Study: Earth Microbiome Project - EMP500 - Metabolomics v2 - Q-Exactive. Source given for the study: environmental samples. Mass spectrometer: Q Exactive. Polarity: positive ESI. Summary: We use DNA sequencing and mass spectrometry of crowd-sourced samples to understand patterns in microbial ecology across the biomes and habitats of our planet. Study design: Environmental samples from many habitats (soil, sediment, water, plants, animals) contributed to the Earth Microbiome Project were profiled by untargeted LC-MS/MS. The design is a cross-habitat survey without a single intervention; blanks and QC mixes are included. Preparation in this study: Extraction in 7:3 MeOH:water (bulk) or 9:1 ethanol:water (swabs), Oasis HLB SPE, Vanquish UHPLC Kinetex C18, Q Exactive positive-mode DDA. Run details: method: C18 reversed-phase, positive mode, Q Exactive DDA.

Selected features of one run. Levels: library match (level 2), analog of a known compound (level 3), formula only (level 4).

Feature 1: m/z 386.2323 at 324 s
m/z 81.0700 (20)(C6H9+) m/z 93.0698 (19)(C7H9+) m/z 95.0491 (24)(C6H7O+) m/z 96.0443 (22)(C5H6NO+) m/z 107.0854 (18)(C8H11+) m/z 110.0600 (21)(C6H8NO+) m/z 119.0856 (22)(C9H11+) m/z 133.1011 (22) m/z 135.0803 (54)(C9H11O+) m/z 145.1008 (26)(C11H13+) m/z 148.0753 (24)(C9H10NO+) m/z 150.0913 (32)(C9H12NO+) m/z 154.0496 (34)(C7H8NO3+) m/z 162.0912 (68)(C10H12NO+) m/z 163.1113 (31)(C11H15O+) m/z 164.1070 (21)(C10H14NO+) m/z 190.1221 (24)(C12H16NO+) m/z 208.0967 (36)(C11H14NO3+) m/z 312.2316 (22)(C21H30NO+ (loss of C2H2O3)) m/z 322.2164 (26)(C22H28NO+ (loss of CH2O2 + H2O)) m/z 340.2270 (100)(C22H30NO2+ (loss of CH2O2)) m/z 386.2337 (94)(precursor)
Ion formula C23H32NO4+; adduct and structure open. Estimated probability 1.00.

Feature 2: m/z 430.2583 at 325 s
m/z 93.0698 (7)(C7H9+) m/z 95.0855 (9)(C7H11+) m/z 107.0855 (9)(C8H11+) m/z 119.0856 (6)(C9H11+) m/z 121.0647 (12)(C8H9O+) m/z 133.1009 (7) m/z 135.0802 (100)(C9H11O+) m/z 135.1164 (7) m/z 145.1010 (20)(C11H13+) m/z 149.0959 (11)(C10H13O+) m/z 152.0704 (13)(C8H10NO2+) m/z 159.1167 (7)(C12H15+) m/z 163.1116 (27)(C11H15O+) m/z 180.1015 (8)(C10H14NO2+) m/z 208.1330 (7)(C12H18NO2+) m/z 226.1069 (10)(C11H16NO4+) m/z 264.1959 (6)(C16H26NO2+) m/z 366.2427 (15)(C24H32NO2+ (loss of CH2O2 + H2O)) m/z 384.2526 (16)(C24H34NO3+ (loss of CH2O2)) m/z 394.2367 (8)(C25H32NO3+ (loss of 2 H2O)) m/z 412.2480 (29)(C25H34NO4+ (loss of H2O)) m/z 430.2575 (23)(precursor)
Ion formula C25H36NO5+; adduct and structure open. Estimated probability 0.99.

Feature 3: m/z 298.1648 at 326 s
m/z 81.0710 (4) m/z 86.0611 (4) m/z 95.0865 (16)(C7H11+) m/z 107.0853 (4) m/z 109.1021 (3) m/z 112.0755 (7)(C6H10NO+) m/z 133.1011 (8) m/z 136.0755 (6)(C8H10NO+) m/z 151.1113 (4) m/z 152.0701 (4)(C8H10NO2+) m/z 161.0968 (3) m/z 180.1382 (6)(C11H18NO+) m/z 206.1537 (22)(C13H20NO+ (loss of C2H4O4)) m/z 208.1330 (12)(C12H18NO2+ (loss of C3H6O3)) m/z 224.1643 (42)(C13H22NO2+ (loss of C2H2O3)) m/z 234.1486 (83)(C14H20NO2+ (loss of CH2O2 + H2O)) m/z 252.1591 (100)(C14H22NO3+ (loss of CH2O2)) m/z 254.1387 (4)(C13H20NO4+ (loss of C2H4O)) m/z 262.1434 (21)(C15H20NO3+ (loss of 2 H2O)) m/z 270.1702 (4) m/z 280.1541 (41)(C15H22NO4+ (loss of H2O)) m/z 298.1637 (38)(precursor)
Ion C15H24NO5+, likely [M+H]+ of C15H23NO5; structure open. Estimated probability 0.82.

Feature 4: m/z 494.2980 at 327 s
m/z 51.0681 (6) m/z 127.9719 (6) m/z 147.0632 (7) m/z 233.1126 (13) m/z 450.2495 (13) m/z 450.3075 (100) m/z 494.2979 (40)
Unknown.

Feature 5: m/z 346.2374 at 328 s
m/z 81.0336 (30)(C5H5O+) m/z 81.0700 (25)(C6H9+) m/z 93.0699 (26)(C7H9+) m/z 95.0490 (16)(C6H7O+) m/z 95.0854 (17)(C7H11+) m/z 96.0443 (78)(C5H6NO+) m/z 105.0697 (14)(C8H9+) m/z 107.0855 (28)(C8H11+) m/z 110.0600 (29)(C6H8NO+) m/z 119.0855 (13)(C9H11+) m/z 133.1010 (15) m/z 135.0803 (69)(C9H11O+) m/z 135.1167 (13) m/z 136.0756 (22)(C8H10NO+) m/z 145.1011 (24)(C11H13+) m/z 150.0913 (100)(C9H12NO+) m/z 163.1116 (16)(C11H15O+) m/z 166.1226 (34)(C10H16NO+) m/z 178.1223 (15)(C11H16NO+) m/z 300.2322 (24)(C20H30NO+ (loss of CH2O2)) m/z 328.2269 (87)(C21H30NO2+ (loss of H2O)) m/z 346.2376 (15)(precursor)
Ion C21H32NO3+, likely [M+H]+ of C21H31NO3; structure open. Estimated probability 0.77.

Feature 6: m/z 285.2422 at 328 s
m/z 55.0547 (6)(C4H7+) m/z 57.0340 (22)(C3H5O+) m/z 57.0703 (61)(C4H9+) m/z 67.0545 (10)(C5H7+) m/z 69.0702 (17)(C5H9+) m/z 71.0858 (50)(C5H11+) m/z 81.0700 (18)(C6H9+) m/z 83.0856 (9)(C6H11+) m/z 85.1012 (30)(C6H13+) m/z 89.0597 (6) m/z 95.0854 (35)(C7H11+) m/z 97.1011 (10)(C7H13+) m/z 103.0753 (5)(C5H11O2+) m/z 109.1011 (20)(C8H13+) m/z 111.1167 (6)(C8H15+) m/z 117.0909 (2) m/z 123.1166 (10) m/z 131.1064 (1) m/z 137.1321 (4)(C10H17+) m/z 211.2058 (7)(C14H27O+ (loss of C3H6O2)) m/z 229.2161 (12)(C14H29O2+ (loss of C3H4O)) m/z 285.2422 (100)(precursor)
Ion formula C17H33O3+; adduct and structure open. Class: Glycerolipids. Estimated probability 1.00.

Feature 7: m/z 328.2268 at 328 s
m/z 81.0336 (13)(C5H5O+) m/z 81.0700 (18)(C6H9+) m/z 93.0699 (17)(C7H9+) m/z 95.0491 (14)(C6H7O+) m/z 95.0855 (12)(C7H11+) m/z 96.0443 (37)(C5H6NO+) m/z 107.0854 (19)(C8H11+) m/z 110.0600 (24)(C6H8NO+) m/z 131.0854 (10)(C10H11+) m/z 133.1009 (12) m/z 135.0803 (30)(C9H11O+) m/z 135.1165 (10) m/z 136.0758 (13)(C8H10NO+) m/z 145.1010 (16)(C11H13+) m/z 149.0960 (9)(C10H13O+) m/z 150.0913 (74)(C9H12NO+) m/z 159.1168 (11)(C12H15+) m/z 163.1116 (15)(C11H15O+) m/z 164.1069 (13)(C10H14NO+) m/z 178.1224 (15)(C11H16NO+) m/z 300.2318 (19)(C20H30NO+ (loss of CO)) m/z 328.2271 (100)(precursor)
Ion formula C21H30NO2+; adduct and structure open. Estimated probability 0.99.

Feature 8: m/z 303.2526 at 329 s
m/z 57.0339 (13)(C3H5O+) m/z 57.0703 (100)(C4H9+) m/z 67.0545 (24)(C5H7+) m/z 69.0702 (31)(C5H9+) m/z 71.0857 (92)(C5H11+) m/z 81.0700 (45)(C6H9+) m/z 83.0855 (18)(C6H11+) m/z 85.1012 (56)(C6H13+) m/z 95.0855 (82)(C7H11+) m/z 97.1012 (22)(C7H13+) m/z 109.1013 (41)(C8H13+) m/z 111.1167 (12)(C8H15+) m/z 123.1163 (16) m/z 180.0334 (11) m/z 198.0435 (26) m/z 211.2059 (28)(C14H27O+ (loss of C3H8O3)) m/z 229.2157 (9)(C14H29O2+ (loss of C3H6O2)) m/z 236.0959 (26) m/z 254.1064 (17) m/z 262.0739 (15) m/z 280.0854 (77) m/z 285.2423 (65)(C17H33O3+ (loss of H2O))
C17H34O4, [M+H]+: MG 14:0 or an isomer (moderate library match).
